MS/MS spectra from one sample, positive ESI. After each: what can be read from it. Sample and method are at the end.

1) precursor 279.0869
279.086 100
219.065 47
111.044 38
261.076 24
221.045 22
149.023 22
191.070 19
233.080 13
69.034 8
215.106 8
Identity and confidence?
Assigned ions: 261.076 C14H13O5+, 219.065 C12H11O4+, 111.044 C6H7O2+. Composition C14H15O6+; not identified further. Retention time: 189 s.

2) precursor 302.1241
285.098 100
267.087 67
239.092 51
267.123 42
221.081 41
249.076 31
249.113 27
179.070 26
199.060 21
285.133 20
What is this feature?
Peaks explained: 285.098 C13H17O7+, 267.087 C13H15O6+. C13H20NO7+; most likely C13H16O7 as [M+NH4]+. No structure assigned. Retention time: 190 s.

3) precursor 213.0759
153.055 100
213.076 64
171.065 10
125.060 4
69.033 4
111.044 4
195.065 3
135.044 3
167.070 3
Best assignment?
Peaks explained: 171.065 C8H11O4+, 153.055 C8H9O3+, 125.060 C7H9O2+, 69.033 C4H5O+. C10H13O5+; most likely C10H12O5 as [M+H]+. No structure assigned. Retention time: 199 s.
Candidates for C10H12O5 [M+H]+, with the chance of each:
- Asperlin, CC(=O)OC1C=CC(=O)OC1C1OC1C, p=0.36
- (5-oxo-4,10-dioxatricyclo[5.2.1.02,6]decan-8-yl) acetate, CC(=O)OC1CC2OC1C1C(=O)OCC21, p=0.04
- CC(=O)OC1CC2OC(=O)CC2C1C=O, p=0.03
- not listed, p=0.57

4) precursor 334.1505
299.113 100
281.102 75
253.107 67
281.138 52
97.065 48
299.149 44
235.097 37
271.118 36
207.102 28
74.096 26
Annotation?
Fragments: 299.113 C14H19O7+, 281.102 C14H17O6+, 271.118 C13H19O6+, 253.107 C13H17O5+, 235.097 C13H15O4+, 97.065 C6H9O+. Composition C14H24NO8+; not identified further. Retention time: 204 s.

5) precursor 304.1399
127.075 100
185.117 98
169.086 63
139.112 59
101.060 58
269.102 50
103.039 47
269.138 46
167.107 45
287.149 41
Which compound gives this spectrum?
Fragment formulas: 185.117 C10H17O3+, 169.086 C9H13O3+, 139.112 C9H15O+, 127.075 C7H11O2+. Composition C13H22NO7+; not identified further. Retention time: 205 s.

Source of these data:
Study organism: Cyanobacteria
Mass spectrometer: Q Exactive
Preparation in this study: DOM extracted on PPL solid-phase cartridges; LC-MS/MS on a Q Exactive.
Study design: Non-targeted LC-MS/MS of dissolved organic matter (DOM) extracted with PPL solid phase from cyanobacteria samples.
Extract: PPL solid phase extraction
Material: dissolved organic matter PPL extract
Dataset: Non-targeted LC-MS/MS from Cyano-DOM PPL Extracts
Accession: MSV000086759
